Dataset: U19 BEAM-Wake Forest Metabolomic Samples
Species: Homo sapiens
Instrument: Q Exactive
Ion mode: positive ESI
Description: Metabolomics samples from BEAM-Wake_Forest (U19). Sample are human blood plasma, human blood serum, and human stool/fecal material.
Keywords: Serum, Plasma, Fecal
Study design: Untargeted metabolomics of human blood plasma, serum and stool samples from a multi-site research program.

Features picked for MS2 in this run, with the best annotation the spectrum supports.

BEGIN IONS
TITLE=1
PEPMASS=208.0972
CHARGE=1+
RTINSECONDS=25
55.0547 14 C4H7+
81.0336 8 C5H5O+
83.0492 9 C5H7O+
87.0441 11 C4H7O2+
101.0598 29 C5H9O2+
109.0762 31
110.0602 7 C6H8NO+ (loss of C5H6O2)
123.0919 6
124.0396 32 C6H6NO2+ (loss of C5H8O)
145.0650 5 C10H9O+ (loss of CH5NO2)
150.0548 5 C8H8NO2+ (loss of C3H6O)
162.0913 45 C10H12NO+ (loss of CH2O2)
163.0946 6
164.0704 6 C9H10NO2+ (loss of C2H4O)
177.0548 5 C10H9O3+ (loss of CH5N)
182.0815 5 C9H12NO3+ (loss of C2H2)
184.9700 6
190.0866 8 C11H12NO2+ (loss of H2O)
191.0818 9
192.0657 6 C10H10NO3+ (loss of CH4)
192.1387 5
208.0971 100 C11H14NO3+ precursor
END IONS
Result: The ion is C11H14NO3+.

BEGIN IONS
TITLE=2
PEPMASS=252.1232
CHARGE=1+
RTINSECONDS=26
55.0547 14 C4H7+
83.0492 6 C5H7O+
84.0808 6 C5H10N+
87.0441 8 C4H7O2+
101.0598 28 C5H9O2+
120.0810 21 C8H10N+
134.0603 5 C8H8NO+
136.0621 11
136.0760 8 C8H10NO+
137.0461 5
148.0758 17 C9H10NO+
152.0707 37 C8H10NO2+
153.0659 9
153.1022 5
161.0709 8
172.0394 5 C10H6NO2+ (loss of C3H12O2)
194.0816 8 C10H12NO3+ (loss of C3H6O)
207.0765 10
235.1075 6
236.0916 9 C12H14NO4+ (loss of CH4)
236.1030 5
252.1229 100 C13H18NO4+ precursor
END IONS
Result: The ion is C13H18NO4+.

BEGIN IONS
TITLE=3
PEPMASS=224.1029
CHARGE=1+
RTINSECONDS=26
55.0547 15 C4H7+
83.0492 7 C5H7O+
100.0757 9 C5H10NO+
101.0597 29 C5H9O2+
108.0444 14 C6H6NO+
111.0442 5 C6H7O2+
112.0506 60 C4H6N3O+
114.0663 5 C4H8N3O+
122.0601 10 C7H8NO+
123.0918 15 C7H11N2+
124.0759 6 C7H10NO+
125.0711 10 C6H9N2O+ (loss of C4H5NO2)
126.0552 8 C6H8NO2+ (loss of C4H6N2O)
136.0760 5 C8H10NO+ (loss of C2H4N2O2)
164.0819 22 C8H10N3O+ (loss of C2H4O2)
178.0730 12 C9H10N2O2+•
178.0864 35
206.0816 17
206.0925 100 C10H12N3O2+ (loss of H2O)
207.0964 12
207.1128 17
208.0970 11
END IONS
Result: The ion is C10H14N3O3+.

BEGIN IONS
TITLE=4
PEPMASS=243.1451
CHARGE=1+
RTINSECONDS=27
70.0654 7 C4H8N+
72.0446 4 C3H6NO+
84.0808 6 C5H10N+
87.0441 5 C4H7O2+
100.0757 11 C5H10NO+
101.0598 9 C5H9O2+
111.0442 3 C6H7O2+
116.0708 4 C5H10NO2+
118.0863 6 C5H12NO2+
126.0916 13 C7H12NO+
146.0926 13 C5H12N3O2+ (loss of C5H7NO)
152.0707 6 C8H10NO2+ (loss of C2H9N3O)
180.0659 3
196.0973 7
198.0766 6
198.1239 4 C9H16N3O2+ (loss of CH3NO)
207.1129 5
224.0915 4
225.1231 11
225.1343 4 C10H17N4O2+ (loss of H2O)
226.1072 5
243.1450 100 C10H19N4O3+ precursor
END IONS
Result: Formula only (level 4): C10H18N4O3, [M+H]+.

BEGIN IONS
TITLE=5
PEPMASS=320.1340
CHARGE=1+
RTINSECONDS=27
69.0338 5 C4H5O+
70.0654 6
72.0811 4
81.0337 4 C5H5O+
84.0809 7
85.0285 29 C4H5O2+
86.0965 11
97.0285 9 C5H5O2+
99.0441 3
109.0286 60 C6H5O2+
110.0319 4
111.0442 3
127.0392 8 C6H7O3+
130.0865 4
141.0550 100 C7H9O3+
142.0582 8
144.1023 4
145.0498 7 C6H9O4+
164.1072 3
173.1287 14
267.1337 7
END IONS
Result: The ion is C13H22NO8+. Likely class: Organooxygen compounds.

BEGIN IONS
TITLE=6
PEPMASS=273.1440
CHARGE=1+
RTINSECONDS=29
70.0654 54 C4H8N+
81.0337 27 C5H5O+
83.0493 19 C5H7O+
84.0445 20 C4H6NO+
84.0809 70 C5H10N+
86.0601 24 C4H8NO+
86.0965 26 C5H12N+
100.0757 47 C5H10NO+
101.0598 31 C5H9O2+
111.0442 22 C6H7O2+
112.0758 24 C6H10NO+
116.0708 46 C5H10NO2+
128.0709 28 C6H10NO2+
130.0502 25 C5H8NO3+
130.0865 83 C6H12NO2+
140.0709 29 C7H10NO2+
144.1022 22 C7H14NO2+
180.1133 19
211.0606 19
227.1388 21 C11H19N2O3+ (loss of CH2O2)
256.0808 19
273.1440 100 C12H21N2O5+ precursor
END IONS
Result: Ion formula probably C12H21N2O5+. Likely class: Carboxylic acids and derivatives.

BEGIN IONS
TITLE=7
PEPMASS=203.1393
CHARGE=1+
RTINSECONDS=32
60.0448 7 C2H6NO+
72.0811 6 C4H10N+
86.0965 100 C5H12N+
88.0394 55 C3H6NO2+
98.0601 8 C5H8NO+
100.0757 52 C5H10NO+
130.0502 9 C5H8NO3+ (loss of C4H11N)
132.1022 92 C6H14NO2+ (loss of C3H5NO)
133.1055 6
140.0710 6 C7H10NO2+ (loss of C2H9NO)
140.1073 8 C8H14NO+ (loss of CH5NO2)
144.0657 13 C6H10NO3+ (loss of C3H9N)
144.1021 20 C7H14NO2+ (loss of C2H5NO)
156.1383 7
157.1336 30 C8H17N2O+ (loss of CH2O2)
158.1176 22 C8H16NO2+ (loss of CH3NO)
160.0968 5 C7H14NO3+ (loss of C2H5N)
186.0223 7
186.0916 8
186.1129 6 C9H16NO3+ (loss of NH3)
186.1492 6
203.1393 7 C9H19N2O3+ precursor
END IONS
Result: C9H19N2O3+; most likely C9H18N2O3 as [M+H]+. No structure assigned. Likely class: Carboxylic acids and derivatives.
Possible structures for C9H18N2O3 [M+H]+ (probability): Ala-Leu, CC(C)CC(NC(=O)C(C)N)C(=O)O: 0.11; Ala-Ile, CCC(C)C(NC(=O)C(C)N)C(=O)O: 0.08; other: 0.81

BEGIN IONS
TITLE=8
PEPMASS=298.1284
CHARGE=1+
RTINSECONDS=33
85.0285 10 C4H5O2+
91.0542 13 C7H7+
101.0598 13 C5H9O2+
120.0810 47 C8H10N+
130.0654 10 C9H8N+
131.0580 22
132.0811 20 C9H10N+
144.0810 11 C10H10N+
156.0809 11 C11H10N+
166.0864 13 C9H12NO2+
181.0973 9
198.0919 13 C13H12NO+
216.1020 13 C13H14NO2+ (loss of CH6O4)
226.1074 11 C11H16NO4+ (loss of C3H4O2)
234.1125 87 C13H16NO3+ (loss of CH2O2 + H2O)
235.1162 14
252.1231 18 C13H18NO4+ (loss of CH2O2)
262.1074 59 C14H16NO4+ (loss of 2 H2O)
263.1113 10
280.1179 100 C14H18NO5+ (loss of H2O)
281.1219 15
298.1281 15 C14H20NO6+ precursor
END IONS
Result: C14H20NO6+; most likely C14H19NO6 as [M+H]+. No structure assigned. Likely class: Carboxylic acids and derivatives.
Possible structures for C14H19NO6 [M+H]+ (probability): O=C(O)C(Cc1ccccc1)NCC1(O)OCC(O)C1O: 0.24; O=C(O)C(Cc1ccccc1)NCC(=O)C(O)C(O)CO: 0.19; other: 0.57

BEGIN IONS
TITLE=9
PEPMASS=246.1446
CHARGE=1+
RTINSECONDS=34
69.0702 8 C5H9+
86.0601 9 C4H8NO+
86.0965 28 C5H12N+
87.0441 11 C4H7O2+
87.0553 15 C3H7N2O+
100.0757 22 C5H10NO+
101.0598 25 C5H9O2+
104.0706 13 C4H10NO2+
118.0864 17 C5H12NO2+
132.1022 13 C6H14NO2+
141.1026 27 C7H13N2O+
166.0864 35 C9H12NO2+ (loss of CH8N2O2)
183.1132 12 C9H15N2O2+ (loss of CH5NO2)
184.0431 26
187.1081 17 C8H15N2O3+ (loss of C2H5NO)
200.1286 10
200.1397 8 C9H18N3O2+ (loss of CH2O2)
201.1237 9 C9H17N2O3+ (loss of CH3NO)
212.0920 29
229.1182 14 C10H17N2O4+ (loss of NH3)
230.0482 26
246.1444 100 C10H20N3O4+ precursor
END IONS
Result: C10H20N3O4+; most likely C10H19N3O4 as [M+H]+. No structure assigned. Likely class: Carboxylic acids and derivatives.
Possible structures for C10H19N3O4 [M+H]+ (probability): Asparaginyl-Isoleucine, CCC(C)C(NC(=O)C(N)CC(N)=O)C(=O)O: 0.11; Asn-Leu, CC(C)CC(NC(=O)C(N)CC(N)=O)C(=O)O: 0.05; other: 0.84

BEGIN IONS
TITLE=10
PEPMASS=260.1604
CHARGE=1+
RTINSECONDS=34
83.0604 16 C4H7N2+
84.0445 52 C4H6NO+
84.0808 5
86.0601 6 C4H8NO+
86.0965 72 C5H12N+
96.0444 22
102.0550 9 C4H8NO2+
119.0493 5
123.0442 8
129.0661 27 C5H9N2O2+
132.1022 50 C6H14NO2+
143.1181 12
147.0442 5
165.0547 9
196.1449 6
197.1289 100 C10H17N2O2+ (loss of CH5NO2)
198.1323 8
225.1232 6
242.0659 6
242.1498 38 C11H20N3O3+ (loss of H2O)
243.1339 54 C11H19N2O4+ (loss of NH3)
244.1375 5
END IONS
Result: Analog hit: gamma-Glutamylleucine | CC(C)CC(NC(=O)CCC(N)C(=O)O)C(=O)O | [M+H]+ | delta -0.9840 | +HN -O. So [M+H]+ of C11H21N3O4. The scaffold is a hypothesis.

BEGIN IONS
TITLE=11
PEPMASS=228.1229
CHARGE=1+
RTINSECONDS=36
70.0654 43 C4H8N+
84.0445 19 C4H6NO+
84.0808 18 C5H10N+
113.9638 24
116.0707 31 C5H10NO2+
126.0551 13 C6H8NO2+
133.0320 20
136.0760 14 C8H10NO+ (loss of C3H8O3)
150.0914 21 C9H12NO+ (loss of C2H6O3)
164.1070 31 C10H14NO+ (loss of CH2O2 + H2O)
165.0546 10 C9H9O3+ (loss of C2H9NO)
178.0863 12 C10H12NO2+ (loss of CH6O2)
181.0973 14
182.0816 10 C9H12NO3+ (loss of C2H6O)
182.1178 46 C10H16NO2+ (loss of CH2O2)
184.0430 46
194.0452 16
196.0972 58 C10H14NO3+ (loss of CH4O)
209.0922 15
210.1127 20 C11H16NO3+ (loss of H2O)
211.0604 12
228.1229 100 C11H18NO4+ precursor
END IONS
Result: C11H18NO4+; most likely C11H17NO4 as [M+H]+. No structure assigned. Likely class: Carboxylic acids and derivatives.

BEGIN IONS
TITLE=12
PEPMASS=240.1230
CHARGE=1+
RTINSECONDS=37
55.0547 22 C4H7+
70.0654 15 C4H8N+
84.0809 16 C5H10N+
87.0441 21 C4H7O2+
89.0597 24 C4H9O2+
95.0491 25 C6H7O+
101.0598 32 C5H9O2+
103.0390 14 C4H7O3+
108.0444 11 C6H6NO+
112.0758 12 C6H10NO+
122.0602 56 C7H8NO+
133.0862 15 C6H13O3+
134.0966 17 C9H12N+
140.0709 39 C7H10NO2+
167.0340 20 C8H7O4+ (loss of C4H11N)
175.0966 14 C8H15O4+ (loss of C4H3N)
193.9304 17
195.1229 23
206.0926 14
222.1126 25 C12H16NO3+ (loss of H2O)
224.0916 11 C11H14NO4+ (loss of CH4)
240.1230 100 C12H18NO4+ precursor
END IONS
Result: C12H18NO4+; most likely C12H17NO4 as [M+H]+. No structure assigned.

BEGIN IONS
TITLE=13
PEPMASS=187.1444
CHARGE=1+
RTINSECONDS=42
60.0448 6 C2H6NO+
72.0447 5 C3H6NO+
81.0700 6 C6H9+
86.0965 100 C5H12N+
88.0393 9 C3H6NO2+ (loss of C6H13N)
100.0757 4 C5H10NO+ (loss of C4H9NO)
109.0650 4 C7H9O+ (loss of C2H10N2O)
123.0807 5 C8H11O+ (loss of CH8N2O)
125.0599 6
128.1072 69 C7H14NO+ (loss of C2H5NO)
129.1105 5
132.1022 30 C6H14NO2+ (loss of C3H5N)
142.0865 12 C7H12NO2+ (loss of C2H7N)
142.1229 7 C8H16NO+ (loss of CH3NO)
143.1181 25 C7H15N2O+ (loss of C2H4O)
145.1337 77 C7H17N2O+ (loss of C2H2O)
146.1369 7
163.9402 5
169.0859 4
170.1176 10 C9H16NO2+ (loss of NH3)
170.1541 5
187.1445 21 C9H19N2O2+ precursor
END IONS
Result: The ion is C9H19N2O2+. Likely class: Carboxylic acids and derivatives.

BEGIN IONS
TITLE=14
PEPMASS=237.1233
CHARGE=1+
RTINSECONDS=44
55.0547 12 C4H7+
84.0809 10 C5H10N+
89.0598 5
94.0652 7 C6H8N+
101.0598 18 C5H9O2+
120.0809 6 C8H10N+
132.0481 8
137.1077 20 C8H13N2+
138.0553 12 C7H8NO2+ (loss of C5H9NO)
148.1123 61 C10H14N+ (loss of C2H3NO3)
149.1156 6
158.0965 12 C11H12N+ (loss of CH5NO3)
164.0705 12 C9H10NO2+ (loss of C3H7NO)
175.1232 59 C11H15N2+ (loss of CH2O3)
176.1073 5 C11H14NO+ (loss of CH3NO2)
176.1265 8
179.1181 5 C10H15N2O+ (loss of C2H2O2)
192.0659 100 C10H10NO3+ (loss of C2H7N)
192.1022 44 C11H14NO2+ (loss of CH3NO)
193.0693 6
220.0969 13 C12H14NO3+ (loss of NH3)
237.1230 11 C12H17N2O3+ precursor
END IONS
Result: The ion is C12H17N2O3+.
Possible structures for C12H18N2O4 [M+H-H2O]+ (probability): pyrraline, NC(CCCCn1c(C=O)ccc1CO)C(=O)O: 0.15; other: 0.85

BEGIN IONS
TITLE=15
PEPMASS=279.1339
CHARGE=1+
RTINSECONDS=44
55.0547 11 C4H7+
70.0655 12 C4H8N+
72.0810 6 C4H10N+
81.0336 6 C5H5O+
84.0808 13 C5H10N+
101.0597 16 C5H9O2+
116.0707 28 C5H10NO2+
120.0810 13 C8H10N+
136.0760 37 C8H10NO+
149.0234 6 C8H5O3+
151.0867 7 C8H11N2O+
161.0709 8 C9H9N2O+
179.0815 8 C9H11N2O2+
180.0654 7 C9H10NO3+ (loss of C5H9NO)
180.1020 8 C10H14NO2+ (loss of C4H5NO2)
234.1122 8 C13H16NO3+ (loss of CH3NO)
258.0058 7
261.1233 61 C14H17N2O3+ (loss of H2O)
262.1074 16 C14H16NO4+ (loss of NH3)
262.1285 10
263.1386 9
279.1335 100 C14H19N2O4+ precursor
END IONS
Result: C14H19N2O4+; most likely C14H18N2O4 as [M+H]+. No structure assigned. Likely class: Carboxylic acids and derivatives.
Possible structures for C14H18N2O4 [M+H]+ (probability): tyrosyl-proline, NC(Cc1ccc(O)cc1)C(=O)N1CCCC1C(=O)O: 0.30; other: 0.70

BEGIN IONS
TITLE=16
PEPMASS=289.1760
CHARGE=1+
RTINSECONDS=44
55.0547 3 C4H7+
70.0654 4 C4H8N+
72.0810 3 C4H10N+
74.0603 4 C3H8NO+
81.0336 8 C5H5O+
84.0809 7 C5H10N+
86.0601 6 C4H8NO+
86.0965 10 C5H12N+
100.0758 4 C5H10NO+
101.0598 22 C5H9O2+
111.0442 5 C6H7O2+
113.0710 5 C5H9N2O+
118.0863 3 C5H12NO2+
130.0864 5 C6H12NO2+
131.0818 11 C5H11N2O2+
132.1022 6 C6H14NO2+
144.1020 3 C7H14NO2+
159.0764 9 C6H11N2O3+
189.1238 5 C8H17N2O3+
191.1182 3 C11H15N2O+ (loss of C2H10O4)
272.1604 2
289.1758 100 C13H25N2O5+ precursor
END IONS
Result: The ion is C13H25N2O5+.

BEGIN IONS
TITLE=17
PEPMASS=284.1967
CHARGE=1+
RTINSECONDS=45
55.0547 7 C4H7+
70.0654 9 C4H8N+
81.0448 24 C4H5N2+
83.0605 6 C4H7N2+
84.0808 8 C5H10N+
89.0597 7
95.0604 7 C5H7N2+
101.0598 8 C5H9O2+
107.0605 22 C6H7N2+
110.0715 7 C5H8N3+
124.0872 40 C6H10N3+
125.0712 30 C6H9N2O+
142.0978 42 C6H12N3O+
156.0769 10 C6H10N3O2+
183.1132 10 C9H15N2O2+
208.0608 6
240.0866 7
248.1756 29 C14H22N3O+ (loss of 2 H2O)
249.0867 19
266.1863 100 C14H24N3O2+ (loss of H2O)
267.1895 15
284.1967 66 C14H26N3O3+ precursor
END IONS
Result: C14H26N3O3+; most likely C14H25N3O3 as [M+H]+. No structure assigned.
Possible structures for C14H25N3O3 [M+H]+ (probability): CCCCCC(O)CC(=O)NC(CO)Cc1cnc[nH]1 (in silico): 0.06; O=C(CCCCCCCO)NC(CO)Cc1cnc[nH]1 (in silico): 0.03; CCC(O)CCCCC(=O)NC(CO)Cc1cnc[nH]1 (in silico): 0.03; other: 0.88

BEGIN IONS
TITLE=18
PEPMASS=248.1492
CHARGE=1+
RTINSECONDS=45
70.0654 22 C4H8N+
84.0809 17 C5H10N+
85.0648 33 C5H9O+
86.0966 26 C5H12N+
101.0598 16 C5H9O2+
109.0650 35 C7H9O+
112.0758 29 C6H10NO+
127.0754 21 C7H11O2+
134.0814 22 C5H12NO3+
154.0864 20 C8H12NO2+ (loss of C3H10O3)
155.1068 43 C9H15O2+ (loss of C2H7NO3)
156.1020 100 C8H14NO2+ (loss of C3H8O3)
157.1054 16
167.1068 50 C10H15O2+ (loss of CH7NO3)
184.0431 33
184.0969 25 C9H14NO3+ (loss of C2H8O2)
185.1175 46 C10H17O3+ (loss of CH5NO2)
202.1078 40 C9H16NO4+ (loss of C2H6O)
224.9272 22
230.0485 20
230.1387 22 C11H20NO4+ (loss of H2O)
248.1495 16 C11H22NO5+ precursor
END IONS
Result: The ion is C11H22NO5+.

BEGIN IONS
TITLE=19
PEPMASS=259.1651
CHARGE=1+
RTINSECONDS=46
55.0547 7 C4H7+
70.0654 6 C4H8N+
74.0966 6 C4H12N+
83.0492 4 C5H7O+
84.0445 14 C4H6NO+
84.0809 5 C5H10N+
86.0965 29 C5H12N+
100.0757 4 C5H10NO+
101.0598 33 C5H9O2+
101.0710 11 C4H9N2O+
102.0550 4 C4H8NO2+
121.0649 4 C8H9O+
129.0661 7 C5H9N2O2+
132.1022 25 C6H14NO2+
185.1035 4
196.0974 3 C10H14NO3+ (loss of C2H9NO)
197.1289 17 C10H17N2O2+ (loss of C2H6O2)
198.1129 6 C10H16NO3+ (loss of C2H7NO)
233.0921 4
242.1499 4
243.1340 13 C11H19N2O4+ (loss of CH4)
259.1651 100 C12H23N2O4+ precursor
END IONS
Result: The ion is C12H23N2O4+. Likely class: Carboxylic acids and derivatives.

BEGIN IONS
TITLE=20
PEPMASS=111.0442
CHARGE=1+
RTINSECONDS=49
55.0183 7 C3H3O+ (loss of C3H4O)
55.0547 100 C4H7+ (loss of C2O2)
56.0581 6
67.0546 4
69.0338 5 C4H5O+ (loss of C2H2O)
77.9989 7
83.0492 93 C5H7O+ (loss of CO)
84.0526 6
87.0041 21
111.0442 7 C6H7O2+ precursor
END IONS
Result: The ion is C6H7O2+. Possibly formed in the source.

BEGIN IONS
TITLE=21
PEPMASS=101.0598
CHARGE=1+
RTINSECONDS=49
55.0547 100 C4H7+ (loss of CH2O2)
56.0581 5
59.0496 27 C3H7O+ (loss of C2H2O)
83.0492 12 C5H7O+ (loss of H2O)
101.0598 33 C5H9O2+ precursor
END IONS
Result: The ion is C5H9O2+. Likely class: Lactones. Possibly formed in the source.

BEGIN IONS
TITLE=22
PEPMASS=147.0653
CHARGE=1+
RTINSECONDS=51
55.0547 34 C4H7+ (loss of C2H4O4)
59.0495 5 C3H7O+ (loss of C3H4O3)
83.0492 23 C5H7O+ (loss of CH2O2 + H2O)
84.0444 7
101.0597 100 C5H9O2+ (loss of CH2O2)
102.0630 6
111.0441 48 C6H7O2+ (loss of 2 H2O)
112.0474 3
129.0547 19 C6H9O3+ (loss of H2O)
147.0653 4 C6H11O4+ precursor
END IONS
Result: adipic acid, C6H10O4, [M+H]+, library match (level 2). SMILES O=C(O)CCCCC(=O)O

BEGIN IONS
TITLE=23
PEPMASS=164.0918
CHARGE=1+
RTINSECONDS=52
55.0547 15 C4H7+
83.0492 13 C5H7O+ (loss of CH7NO3)
101.0598 92 C5H9O2+ (loss of CH5NO2)
102.0631 5
111.0442 100 C6H7O2+ (loss of 2 H2O + NH3)
112.0475 7
120.0809 14
129.0548 95 C6H9O3+ (loss of H2O + NH3)
130.0582 7
146.0603 5
147.0654 46 C6H11O4+ (loss of NH3)
148.0687 4
END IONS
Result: The ion is C6H14NO4+.

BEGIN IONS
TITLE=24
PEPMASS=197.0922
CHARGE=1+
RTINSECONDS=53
85.0285 57 C4H5O2+
95.0492 17 C6H7O+
109.0649 13 C7H9O+ (loss of C2H4N2O2)
111.0554 28 C5H7N2O+ (loss of C4H6O2)
123.0443 12 C7H7O2+ (loss of C2H6N2O)
127.0392 30 C6H7O3+ (loss of C3H6N2)
132.0446 11 C8H6NO+ (loss of CH7NO2)
133.0763 12 C8H9N2+ (loss of CH2O2 + H2O)
140.0472 16 C7H8O3+•
145.0497 22
149.0710 19 C8H9N2O+ (loss of CH4O2)
151.0866 23 C8H11N2O+ (loss of CH2O2)
152.0707 51 C8H10NO2+ (loss of CH3NO)
153.1024 25 C8H13N2O+ (loss of CO2)
161.0708 29 C9H9N2O+ (loss of 2 H2O)
170.0812 26 C8H12NO3+ (loss of HCN)
179.0817 100 C9H11N2O2+ (loss of H2O)
179.1181 18
180.0659 20 C9H10NO3+ (loss of NH3)
180.0852 13
182.0451 16
197.0925 68 C9H13N2O3+ precursor
END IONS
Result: C9H13N2O3+ fits the precursor and fragments; [M+H]+ of C9H12N2O3. Structure not assigned.

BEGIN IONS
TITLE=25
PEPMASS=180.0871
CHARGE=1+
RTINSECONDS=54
55.0184 12 C3H3O+
55.0547 21 C4H7+
69.0338 29 C4H5O+
73.0286 14 C3H5O2+
80.0496 44
83.0493 10 C5H7O+ (loss of CH7NO4)
85.0285 100 C4H5O2+ (loss of C2H9NO3)
93.0698 14
97.0284 22 C5H5O2+ (loss of CH9NO3)
99.0441 21 C5H7O2+ (loss of CH7NO3)
101.0598 32 C5H9O2+ (loss of CH5NO3)
108.0445 12
111.9685 60
121.0650 12
127.0392 62 C6H7O3+ (loss of 2 H2O + NH3)
129.9793 12
135.0808 17
136.0761 52
139.9636 17
145.0498 29 C6H9O4+ (loss of H2O + NH3)
163.0756 11
164.0706 37
END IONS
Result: The ion is C6H14NO5+.
